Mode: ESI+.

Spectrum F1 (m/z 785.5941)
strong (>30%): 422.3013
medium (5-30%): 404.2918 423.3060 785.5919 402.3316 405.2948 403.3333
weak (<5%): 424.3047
Likely formula C26H39NO ([2M+Na]+, ion C52H78N2NaO2+). Likely class: Prenol lipids. This ion alone may not settle the call. tR 7.9 min.
Assigned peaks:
  785.5919 = precursor
  422.3013 = C26H41NNaO2+
  402.3316 = C24H45NNaO2+

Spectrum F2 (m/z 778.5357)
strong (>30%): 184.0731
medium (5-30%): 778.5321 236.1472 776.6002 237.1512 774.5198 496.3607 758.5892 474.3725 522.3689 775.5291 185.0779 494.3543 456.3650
Fragments are those of a phosphatidylcholine. Mass fits PC 36:6, C44H76NO8P, as [M+H]+. tR 9.9 min.
Assigned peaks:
  778.5321 = precursor
  522.3689 = C30H53NO4P+
  456.3650 = C26H50NO5+
  237.1512 = C17H19N+•
  236.1472 = C10H22NO5+
  184.0731 = C5H15NO4P+

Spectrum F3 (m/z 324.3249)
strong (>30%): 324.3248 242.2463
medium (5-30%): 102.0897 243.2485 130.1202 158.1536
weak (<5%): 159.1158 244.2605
Likely formula C21H41NO ([M+H]+, ion C21H42NO+). tR 8.6 min.
Assigned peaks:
  324.3248 = precursor
  242.2463 = C15H32NO+
  158.1536 = C9H20NO+
Ranked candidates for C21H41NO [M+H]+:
  CCCCCCCCCCCCCCC(=O)NC1CCCCC1 (in silico) 0.23
  other 0.77

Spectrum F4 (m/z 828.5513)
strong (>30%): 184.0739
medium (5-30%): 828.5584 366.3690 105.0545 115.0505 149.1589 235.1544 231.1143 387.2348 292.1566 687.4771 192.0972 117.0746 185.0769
[M+H]+ of PC 40:9, C48H78NO8P (rule-based lipid annotation). Sum composition; the individual chains are not resolved. tR 10.1 min.
Assigned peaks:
  828.5584 = precursor
  235.1544 = C11H23O5+
  231.1143 = C11H20O3P+
  105.0545 = C4H9O3+

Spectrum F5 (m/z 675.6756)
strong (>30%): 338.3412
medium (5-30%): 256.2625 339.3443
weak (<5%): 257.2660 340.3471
The ion is C44H87N2O2+. tR 9.2 min.
Assigned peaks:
  338.3412 = C22H44NO+
  256.2625 = C16H34NO+

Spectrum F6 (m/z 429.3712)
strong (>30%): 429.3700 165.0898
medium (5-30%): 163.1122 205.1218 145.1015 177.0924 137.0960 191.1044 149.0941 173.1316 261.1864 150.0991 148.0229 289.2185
The ion is C29H49O2+. tR 10.4 min.
Assigned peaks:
  429.3700 = precursor
  205.1218 = C13H17O2+
  173.1316 = C13H17+
  165.0898 = C10H13O2+
  163.1122 = C11H15O+
  145.1015 = C11H13+
  137.0960 = C9H13O+

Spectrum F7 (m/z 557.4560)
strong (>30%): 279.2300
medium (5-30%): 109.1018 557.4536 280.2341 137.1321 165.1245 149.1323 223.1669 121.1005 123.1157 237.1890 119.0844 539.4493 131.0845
The ion is C36H61O4+. Likely class: Fatty Acyls. tR 7.2 min.
Assigned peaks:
  557.4536 = precursor
  279.2300 = C18H31O2+
  149.1323 = C11H17+
  137.1321 = C10H17+
  131.0845 = C10H11+
  123.1157 = C9H15+
  121.1005 = C9H13+
  119.0844 = C9H11+
  109.1018 = C8H13+

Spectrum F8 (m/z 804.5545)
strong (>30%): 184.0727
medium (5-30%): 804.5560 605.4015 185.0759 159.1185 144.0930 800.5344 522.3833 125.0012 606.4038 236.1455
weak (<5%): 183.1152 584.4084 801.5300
Fragments are those of a phosphatidylcholine. Mass fits PC 38:7, C46H78NO8P, as [M+H]+. Only the total of carbons and double bonds is known. tR 10.5 min.
Assigned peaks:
  804.5560 = precursor
  584.4084 = C32H59NO6P+
  184.0727 = C5H15NO4P+

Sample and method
Organism or sample type: Alcyonacea (coral)
Instrument: maXis 4G
Preparation in this study: Extracts analysed on a maXis 4G Q-TOF mass spectrometer.
Method: maXis 4G, LC-MS/MS
Material: coral extract
Title: SIO coral
Tags: coral
Accession: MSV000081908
